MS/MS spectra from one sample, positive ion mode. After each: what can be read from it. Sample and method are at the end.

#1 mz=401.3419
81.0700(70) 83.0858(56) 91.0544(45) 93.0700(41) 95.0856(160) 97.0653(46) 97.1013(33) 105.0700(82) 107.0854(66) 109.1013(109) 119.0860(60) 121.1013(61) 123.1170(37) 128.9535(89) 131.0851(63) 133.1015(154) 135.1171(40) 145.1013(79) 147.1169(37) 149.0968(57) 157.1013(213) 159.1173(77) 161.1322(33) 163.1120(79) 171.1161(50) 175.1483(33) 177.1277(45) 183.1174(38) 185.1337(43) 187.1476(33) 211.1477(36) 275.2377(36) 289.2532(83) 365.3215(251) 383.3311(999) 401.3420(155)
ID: Likely formula C27H44O2 ([M+H]+, ion C27H45O2+). Likely class: Steroids and steroid derivatives. (p = 0.94). RT 467 s.
Candidates for C27H44O2 [M+H]+, with the chance of each: cholesta-5,7-dien-3beta,25-diol, CC(CCCC(C)(C)O)C1CCC2C3=CC=C4CC(O)CCC4(C)C3CCC21C, p=0.05; alfacalcidol, C=C1C(=CC=C2CCCC3(C)C2CCC3C(C)CCCC(C)C)CC(O)CC1O, p=0.04; CC(C)CCCC(C)C1CCC2C3=C(C(=O)CC21C)C1(C)CCC(O)CC1CC3, p=0.04; none of these, p=0.87
Peak assignments: 401.3420 = precursor; 383.3311 = C27H43O+ (loss of H2O); 365.3215 = C27H41+ (loss of 2 H2O); 289.2532 = C20H33O+; 177.1277 = C12H17O+; 171.1161 = C13H15+; 163.1120 = C11H15O+; 159.1173 = C12H15+; 157.1013 = C12H13+; 149.0968 = C10H13O+; 145.1013 = C11H13+; 135.1171 = C10H15+; 133.1015 = C10H13+; 131.0851 = C10H11+; 121.1013 = C9H13+; 119.0860 = C9H11+; 109.1013 = C8H13+; 107.0854 = C8H11+; 105.0700 = C8H9+; 97.0653 = C6H9O+; 95.0856 = C7H11+; 93.0700 = C7H9+; 91.0544 = C7H7+; 83.0858 = C6H11+; 81.0700 = C6H9+

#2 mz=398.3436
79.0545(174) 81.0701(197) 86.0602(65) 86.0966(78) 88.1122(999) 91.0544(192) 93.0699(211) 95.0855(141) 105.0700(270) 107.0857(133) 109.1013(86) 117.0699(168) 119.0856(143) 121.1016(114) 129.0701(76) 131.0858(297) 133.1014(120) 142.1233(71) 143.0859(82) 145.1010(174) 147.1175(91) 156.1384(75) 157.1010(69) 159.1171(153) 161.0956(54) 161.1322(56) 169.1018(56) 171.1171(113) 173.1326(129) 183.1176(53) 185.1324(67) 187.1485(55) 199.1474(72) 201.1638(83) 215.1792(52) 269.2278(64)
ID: [M+H]+ of *NCCCCC with * = one 22:6 acyl chain, C27H43NO; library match, given at the level the spectrum supports. The chain is known only by its carbons and double bonds. RT 469 s.
Peak assignments: 269.2278 = C20H29+; 201.1638 = C15H21+; 199.1474 = C15H19+; 187.1485 = C14H19+; 185.1324 = C14H17+; 183.1176 = C14H15+; 173.1326 = C13H17+; 171.1171 = C13H15+; 169.1018 = C13H13+; 161.1322 = C12H17+; 159.1171 = C12H15+; 157.1010 = C12H13+; 156.1384 = C9H18NO+; 147.1175 = C11H15+; 145.1010 = C11H13+; 143.0859 = C11H11+; 142.1233 = C8H16NO+; 133.1014 = C10H13+; 131.0858 = C10H11+; 129.0701 = C10H9+; 121.1016 = C9H13+; 119.0856 = C9H11+; 117.0699 = C9H9+; 109.1013 = C8H13+; 107.0857 = C8H11+; 105.0700 = C8H9+; 95.0855 = C7H11+; 93.0699 = C7H9+; 91.0544 = C7H7+; 88.1122 = C5H14N+; 81.0701 = C6H9+; 79.0545 = C6H7+

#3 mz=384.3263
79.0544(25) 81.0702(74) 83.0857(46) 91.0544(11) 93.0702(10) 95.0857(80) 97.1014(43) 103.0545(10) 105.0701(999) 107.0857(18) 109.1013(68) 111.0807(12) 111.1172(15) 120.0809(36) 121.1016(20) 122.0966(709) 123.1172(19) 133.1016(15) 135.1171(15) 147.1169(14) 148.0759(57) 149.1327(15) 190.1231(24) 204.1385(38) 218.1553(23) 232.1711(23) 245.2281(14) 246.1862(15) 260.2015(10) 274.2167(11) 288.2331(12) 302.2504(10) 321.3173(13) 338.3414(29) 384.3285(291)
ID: Likely formula C26H41NO ([M+H]+, ion C26H42NO+). (p = 0.75). RT 473 s.
Peak assignments: 384.3285 = precursor; 148.0759 = C9H10NO+; 122.0966 = C8H12N+; 109.1013 = C8H13+; 105.0701 = C8H9+; 97.1014 = C7H13+; 95.0857 = C7H11+; 83.0857 = C6H11+; 81.0702 = C6H9+

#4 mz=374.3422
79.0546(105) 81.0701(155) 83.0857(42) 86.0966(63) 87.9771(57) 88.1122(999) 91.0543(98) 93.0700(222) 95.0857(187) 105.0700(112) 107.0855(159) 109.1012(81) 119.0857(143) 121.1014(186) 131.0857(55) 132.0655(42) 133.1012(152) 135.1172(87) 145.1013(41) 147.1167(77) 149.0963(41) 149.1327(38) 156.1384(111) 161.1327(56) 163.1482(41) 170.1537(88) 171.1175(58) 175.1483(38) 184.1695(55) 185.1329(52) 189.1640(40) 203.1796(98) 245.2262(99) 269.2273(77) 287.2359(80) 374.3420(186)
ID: Likely formula C25H43NO ([M+H]+, ion C25H44NO+). (p = 0.95). RT 477 s.
Candidates for C25H43NO [M+H]+, with the chance of each: CCCCC=CCC=CCC=CCC=CCCCCC(=O)NCCCCC (in silico), p=0.17; none of these, p=0.83
Peak assignments: 374.3420 = precursor; 245.2262 = C18H29+; 203.1796 = C15H23+; 185.1329 = C14H17+; 184.1695 = C11H22NO+; 171.1175 = C13H15+; 170.1537 = C10H20NO+; 163.1482 = C12H19+; 161.1327 = C12H17+; 156.1384 = C9H18NO+; 149.0963 = C10H13O+; 147.1167 = C11H15+; 145.1013 = C11H13+; 135.1172 = C10H15+; 133.1012 = C10H13+; 131.0857 = C10H11+; 121.1014 = C9H13+; 119.0857 = C9H11+; 109.1012 = C8H13+; 107.0855 = C8H11+; 105.0700 = C8H9+; 95.0857 = C7H11+; 93.0700 = C7H9+; 91.0543 = C7H7+; 88.1122 = C5H14N+; 86.0966 = C5H12N+; 83.0857 = C6H11+; 81.0701 = C6H9+; 79.0546 = C6H7+

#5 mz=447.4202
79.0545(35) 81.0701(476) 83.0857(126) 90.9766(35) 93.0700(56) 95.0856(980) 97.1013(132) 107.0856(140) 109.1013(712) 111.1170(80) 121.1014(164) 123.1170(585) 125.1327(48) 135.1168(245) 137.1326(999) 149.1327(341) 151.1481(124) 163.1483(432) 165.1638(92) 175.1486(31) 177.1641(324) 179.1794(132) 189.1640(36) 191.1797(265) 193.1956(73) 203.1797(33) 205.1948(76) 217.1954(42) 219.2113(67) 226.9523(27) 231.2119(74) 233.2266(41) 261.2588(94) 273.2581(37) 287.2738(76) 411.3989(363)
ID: Likely formula C30H54O2 ([M+H]+, ion C30H55O2+). (p = 0.81). RT 480 s.
Candidates for C30H54O2 [M+H]+, with the chance of each: CC(=CCCC1C(C)(O)CCC2C(C)(C)CCCC21C)CCC1C(C)(C)CCCC1(C)O, p=0.11; CC1(C)CCCC2(C)C1CCC(C)(O)C2CCC1C(C)(O)CCC2C(C)(C)CCCC21C, p=0.05; none of these, p=0.84
Peak assignments: 411.3989 = C30H51+ (loss of 2 H2O); 287.2738 = C21H35+; 261.2588 = C19H33+; 233.2266 = C17H29+; 231.2119 = C17H27+; 219.2113 = C16H27+; 217.1954 = C16H25+; 205.1948 = C15H25+; 193.1956 = C14H25+; 191.1797 = C14H23+; 179.1794 = C13H23+; 177.1641 = C13H21+; 165.1638 = C12H21+; 163.1483 = C12H19+; 151.1481 = C11H19+; 149.1327 = C11H17+; 137.1326 = C10H17+; 135.1168 = C10H15+; 125.1327 = C9H17+; 123.1170 = C9H15+; 121.1014 = C9H13+; 111.1170 = C8H15+; 109.1013 = C8H13+; 107.0856 = C8H11+; 97.1013 = C7H13+; 95.0856 = C7H11+; 93.0700 = C7H9+; 83.0857 = C6H11+; 81.0701 = C6H9+

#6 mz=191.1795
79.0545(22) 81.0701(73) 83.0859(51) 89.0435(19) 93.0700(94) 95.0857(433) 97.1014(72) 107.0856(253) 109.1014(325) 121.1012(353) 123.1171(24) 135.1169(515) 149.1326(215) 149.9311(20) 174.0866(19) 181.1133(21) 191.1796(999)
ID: The ion is C14H23+. (p = 1.00) May be an in-source fragment of scan 5. RT 480 s.
Peak assignments: 191.1796 = precursor; 149.1326 = C11H17+ (loss of C3H6); 135.1169 = C10H15+ (loss of C4H8); 123.1171 = C9H15+ (loss of C5H8); 121.1012 = C9H13+ (loss of C5H10); 109.1014 = C8H13+ (loss of C6H10); 107.0856 = C8H11+ (loss of C6H12); 97.1014 = C7H13+ (loss of C7H10); 95.0857 = C7H11+ (loss of C7H12); 93.0700 = C7H9+ (loss of C7H14); 83.0859 = C6H11+; 81.0701 = C6H9+; 79.0545 = C6H7+

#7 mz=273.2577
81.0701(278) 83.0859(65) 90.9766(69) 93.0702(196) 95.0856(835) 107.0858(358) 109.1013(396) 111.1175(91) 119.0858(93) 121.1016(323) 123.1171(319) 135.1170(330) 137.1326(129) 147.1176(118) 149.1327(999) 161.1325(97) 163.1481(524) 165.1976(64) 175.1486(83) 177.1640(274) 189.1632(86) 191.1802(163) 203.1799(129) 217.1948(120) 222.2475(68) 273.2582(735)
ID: The ion is C20H33+. (p = 1.00). RT 481 s.
Peak assignments: 273.2582 = precursor; 217.1948 = C16H25+ (loss of C4H8); 203.1799 = C15H23+ (loss of C5H10); 191.1802 = C14H23+ (loss of C6H10); 189.1632 = C14H21+ (loss of C6H12); 177.1640 = C13H21+ (loss of C7H12); 175.1486 = C13H19+ (loss of C7H14); 163.1481 = C12H19+; 161.1325 = C12H17+; 149.1327 = C11H17+; 147.1176 = C11H15+; 137.1326 = C10H17+; 135.1170 = C10H15+; 123.1171 = C9H15+; 121.1016 = C9H13+; 119.0858 = C9H11+; 111.1175 = C8H15+; 109.1013 = C8H13+; 107.0858 = C8H11+; 95.0856 = C7H11+; 93.0702 = C7H9+; 83.0859 = C6H11+; 81.0701 = C6H9+

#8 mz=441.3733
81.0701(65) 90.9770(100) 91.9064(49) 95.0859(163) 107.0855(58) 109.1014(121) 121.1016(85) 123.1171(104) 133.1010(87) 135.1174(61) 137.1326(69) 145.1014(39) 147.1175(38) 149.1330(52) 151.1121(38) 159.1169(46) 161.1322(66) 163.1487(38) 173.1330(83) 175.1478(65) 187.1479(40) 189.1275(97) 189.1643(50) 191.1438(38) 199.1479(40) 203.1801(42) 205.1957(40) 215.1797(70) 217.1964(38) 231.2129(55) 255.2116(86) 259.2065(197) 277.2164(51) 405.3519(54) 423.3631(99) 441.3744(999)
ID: Formula only (level 4): ion C30H49O2+; adduct uncertain. RT 483 s.
Peak assignments: 441.3744 = precursor; 423.3631 = C30H47O+ (loss of H2O); 405.3519 = C30H45+ (loss of 2 H2O); 277.2164 = C18H29O2+; 259.2065 = C18H27O+; 255.2116 = C19H27+; 215.1797 = C16H23+; 205.1957 = C15H25+; 203.1801 = C15H23+; 199.1479 = C15H19+; 191.1438 = C13H19O+; 189.1643 = C14H21+; 189.1275 = C13H17O+; 187.1479 = C14H19+; 175.1478 = C13H19+; 173.1330 = C13H17+; 163.1487 = C12H19+; 161.1322 = C12H17+; 159.1169 = C12H15+; 151.1121 = C10H15O+; 149.1330 = C11H17+; 147.1175 = C11H15+; 145.1014 = C11H13+; 137.1326 = C10H17+; 135.1174 = C10H15+; 133.1010 = C10H13+; 123.1171 = C9H15+; 121.1016 = C9H13+; 109.1014 = C8H13+; 107.0855 = C8H11+; 95.0859 = C7H11+; 81.0701 = C6H9+

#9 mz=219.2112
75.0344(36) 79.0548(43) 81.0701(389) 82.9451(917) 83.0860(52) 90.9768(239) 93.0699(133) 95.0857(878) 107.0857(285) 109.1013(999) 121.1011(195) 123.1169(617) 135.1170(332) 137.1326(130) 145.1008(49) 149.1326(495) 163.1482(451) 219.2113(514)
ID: The ion is C16H27+. (p = 1.00). RT 484 s.
Peak assignments: 219.2113 = precursor; 163.1482 = C12H19+ (loss of C4H8); 149.1326 = C11H17+ (loss of C5H10); 137.1326 = C10H17+ (loss of C6H10); 135.1170 = C10H15+ (loss of C6H12); 123.1169 = C9H15+ (loss of C7H12); 121.1011 = C9H13+ (loss of C7H14); 109.1013 = C8H13+; 107.0857 = C8H11+; 95.0857 = C7H11+; 93.0699 = C7H9+; 83.0860 = C6H11+; 81.0701 = C6H9+; 79.0548 = C6H7+

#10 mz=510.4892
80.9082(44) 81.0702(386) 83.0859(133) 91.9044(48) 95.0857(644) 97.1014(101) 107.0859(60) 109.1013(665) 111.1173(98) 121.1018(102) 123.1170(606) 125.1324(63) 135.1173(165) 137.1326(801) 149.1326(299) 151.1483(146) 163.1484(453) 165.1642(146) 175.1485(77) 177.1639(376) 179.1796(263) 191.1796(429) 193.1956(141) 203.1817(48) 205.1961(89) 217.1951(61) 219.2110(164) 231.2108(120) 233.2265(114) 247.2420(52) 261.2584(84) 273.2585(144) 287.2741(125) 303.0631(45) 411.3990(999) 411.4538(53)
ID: Precursor ion composition C32H64NO3+; no structure assigned. RT 484 s.
Peak assignments: 411.3990 = C30H51+ (loss of C2H13NO3); 273.2585 = C20H33+; 261.2584 = C19H33+; 247.2420 = C18H31+; 233.2265 = C17H29+; 231.2108 = C17H27+; 219.2110 = C16H27+; 217.1951 = C16H25+; 205.1961 = C15H25+; 193.1956 = C14H25+; 191.1796 = C14H23+; 179.1796 = C13H23+; 177.1639 = C13H21+; 175.1485 = C13H19+; 165.1642 = C12H21+; 163.1484 = C12H19+; 151.1483 = C11H19+; 149.1326 = C11H17+; 137.1326 = C10H17+; 135.1173 = C10H15+; 125.1324 = C9H17+; 123.1170 = C9H15+; 121.1018 = C9H13+; 111.1173 = C8H15+; 109.1013 = C8H13+; 107.0859 = C8H11+; 97.1014 = C7H13+; 95.0857 = C7H11+; 83.0859 = C6H11+; 81.0702 = C6H9+

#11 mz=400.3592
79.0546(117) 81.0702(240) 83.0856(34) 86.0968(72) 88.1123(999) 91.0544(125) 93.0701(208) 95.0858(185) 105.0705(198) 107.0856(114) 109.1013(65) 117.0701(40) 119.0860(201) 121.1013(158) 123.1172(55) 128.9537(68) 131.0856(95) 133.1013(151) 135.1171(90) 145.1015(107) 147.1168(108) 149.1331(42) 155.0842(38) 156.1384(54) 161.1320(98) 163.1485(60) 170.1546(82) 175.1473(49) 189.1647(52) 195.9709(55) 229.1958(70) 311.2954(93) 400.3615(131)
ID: Tentative: *NCCCCC with * = one 22:5 acyl chain (C27H45NO, [M+H]+). RT 486 s.
Peak assignments: 400.3615 = precursor; 189.1647 = C14H21+; 175.1473 = C13H19+; 170.1546 = C10H20NO+; 161.1320 = C12H17+; 156.1384 = C9H18NO+; 149.1331 = C11H17+; 147.1168 = C11H15+; 145.1015 = C11H13+; 135.1171 = C10H15+; 133.1013 = C10H13+; 131.0856 = C10H11+; 123.1172 = C9H15+; 121.1013 = C9H13+; 119.0860 = C9H11+; 117.0701 = C9H9+; 109.1013 = C8H13+; 107.0856 = C8H11+; 105.0705 = C8H9+; 95.0858 = C7H11+; 93.0701 = C7H9+; 91.0544 = C7H7+; 88.1123 = C5H14N+; 81.0702 = C6H9+; 79.0546 = C6H7+

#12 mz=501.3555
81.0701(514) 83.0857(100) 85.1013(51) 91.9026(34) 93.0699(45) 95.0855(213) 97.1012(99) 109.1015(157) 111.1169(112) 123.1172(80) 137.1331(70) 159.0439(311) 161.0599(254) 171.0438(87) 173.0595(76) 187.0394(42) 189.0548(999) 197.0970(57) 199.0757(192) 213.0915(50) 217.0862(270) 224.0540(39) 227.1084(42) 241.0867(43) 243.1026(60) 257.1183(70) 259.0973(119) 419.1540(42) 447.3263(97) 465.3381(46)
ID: The ion is C31H49O5+. (p = 0.97). RT 497 s.
Peak assignments: 465.3381 = C31H45O3+ (loss of 2 H2O); 447.3263 = C31H43O2+ (loss of 3 H2O); 259.0973 = C15H15O4+; 257.1183 = C16H17O3+; 243.1026 = C15H15O3+; 241.0867 = C15H13O3+; 217.0862 = C13H13O3+; 213.0915 = C14H13O2+; 199.0757 = C13H11O2+; 197.0970 = C14H13O+; 189.0548 = C11H9O3+; 187.0394 = C11H7O3+; 173.0595 = C11H9O2+; 171.0438 = C11H7O2+; 161.0599 = C10H9O2+; 159.0439 = C10H7O2+; 137.1331 = C10H17+; 123.1172 = C9H15+; 111.1169 = C8H15+; 109.1015 = C8H13+; 97.1012 = C7H13+; 95.0855 = C7H11+; 93.0699 = C7H9+; 85.1013 = C6H13+; 83.0857 = C6H11+; 81.0701 = C6H9+

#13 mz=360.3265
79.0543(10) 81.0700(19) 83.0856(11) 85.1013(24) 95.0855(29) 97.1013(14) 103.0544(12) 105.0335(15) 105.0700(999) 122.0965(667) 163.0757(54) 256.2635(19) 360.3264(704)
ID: Likely formula C24H41NO ([M+H]+, ion C24H42NO+). (p = 1.00). RT 504 s.
Candidates for C24H41NO [M+H]+, with the chance of each: C16 0 N-Acyl 2-phenylethylamine, CCCCCCCCCCCCCCCC(=O)NCCc1ccccc1, p=0.30; none of these, p=0.70
Peak assignments: 360.3264 = precursor; 122.0965 = C8H12N+; 105.0700 = C8H9+

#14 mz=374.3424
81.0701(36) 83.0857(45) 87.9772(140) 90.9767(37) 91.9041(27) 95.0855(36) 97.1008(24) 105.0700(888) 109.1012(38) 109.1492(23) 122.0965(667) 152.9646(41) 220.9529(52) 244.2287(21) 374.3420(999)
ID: Likely formula C25H43NO ([M+H]+, ion C25H44NO+). Likely class: Fatty Acyls. (p = 0.96). RT 506 s.
Peak assignments: 374.3420 = precursor; 122.0965 = C8H12N+; 109.1012 = C8H13+; 105.0700 = C8H9+; 95.0855 = C7H11+; 83.0857 = C6H11+; 81.0701 = C6H9+

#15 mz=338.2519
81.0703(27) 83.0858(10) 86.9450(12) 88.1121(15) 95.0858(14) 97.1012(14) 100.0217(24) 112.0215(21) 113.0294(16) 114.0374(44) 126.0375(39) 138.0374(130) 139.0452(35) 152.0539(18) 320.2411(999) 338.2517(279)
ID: The ion is C20H36NOS+. (p = 0.98). RT 510 s.
Peak assignments: 338.2517 = precursor; 320.2411 = C20H34NS+ (loss of H2O); 138.0374 = C7H8NS+; 114.0374 = C5H8NS+

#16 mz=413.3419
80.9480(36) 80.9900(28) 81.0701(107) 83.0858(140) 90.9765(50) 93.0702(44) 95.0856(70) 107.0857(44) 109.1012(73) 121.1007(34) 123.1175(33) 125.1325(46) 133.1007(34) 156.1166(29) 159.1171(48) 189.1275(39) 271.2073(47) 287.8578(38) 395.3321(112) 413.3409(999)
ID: The ion is C28H45O2+. Likely class: Steroids and steroid derivatives. (p = 1.00). RT 511 s.
Peak assignments: 413.3409 = precursor; 395.3321 = C28H43O+ (loss of H2O); 189.1275 = C13H17O+; 159.1171 = C12H15+; 133.1007 = C10H13+; 125.1325 = C9H17+; 123.1175 = C9H15+; 121.1007 = C9H13+; 109.1012 = C8H13+; 107.0857 = C8H11+; 95.0856 = C7H11+; 93.0702 = C7H9+; 83.0858 = C6H11+; 81.0701 = C6H9+

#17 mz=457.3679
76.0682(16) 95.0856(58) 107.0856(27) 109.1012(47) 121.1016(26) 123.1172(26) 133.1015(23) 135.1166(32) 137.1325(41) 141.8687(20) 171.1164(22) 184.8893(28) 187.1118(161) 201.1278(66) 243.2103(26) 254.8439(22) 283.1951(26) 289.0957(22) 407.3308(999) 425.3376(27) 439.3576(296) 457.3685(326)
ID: The ion is C30H49O3+. (p = 1.00). RT 514 s.
Peak assignments: 457.3685 = precursor; 439.3576 = C30H47O2+ (loss of H2O); 407.3308 = C29H43O+ (loss of CH6O2); 201.1278 = C14H17O+; 187.1118 = C13H15O+; 137.1325 = C10H17+; 109.1012 = C8H13+; 95.0856 = C7H11+

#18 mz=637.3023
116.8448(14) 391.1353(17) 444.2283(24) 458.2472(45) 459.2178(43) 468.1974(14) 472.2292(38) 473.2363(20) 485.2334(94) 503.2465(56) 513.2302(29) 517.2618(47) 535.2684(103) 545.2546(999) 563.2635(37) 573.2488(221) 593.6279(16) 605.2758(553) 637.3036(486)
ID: Likely formula C37H40N4O6 ([M+H]+, ion C37H41N4O6+). (p = 0.99). RT 524 s.
Candidates for C37H40N4O6 [M+H]+, with the chance of each: C=Cc1c(C)c2cc3nc(c(CC(=O)OC)c4nc(cc5[nH]c(cc1[nH]2)c(C)c5CC)C(C)=C4C(=O)OC)C(=CCC(=O)OC)C3C, p=0.26; C=Cc1c(C)c2cc3nc(c(CCC(=O)OC)c4nc(cc5[nH]c(cc1[nH]2)c(C)c5CC)C(C)=C4C(=O)OC)C(CCC(=O)O)=C3C, p=0.03; none of these, p=0.71
Peak assignments: 637.3036 = precursor; 605.2758 = C36H37N4O5+ (loss of CH4O); 573.2488 = C35H33N4O4+ (loss of C2H8O2); 545.2546 = C34H33N4O3+ (loss of C3H8O3); 458.2472 = C33H32NO+

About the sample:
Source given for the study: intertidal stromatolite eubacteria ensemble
Acquired on: Q Exactive
Preparation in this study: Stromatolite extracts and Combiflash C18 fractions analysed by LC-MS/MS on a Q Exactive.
Setting: intertidal pool
Dataset: South African Stromatolites 03/18 Scoenmakerskop
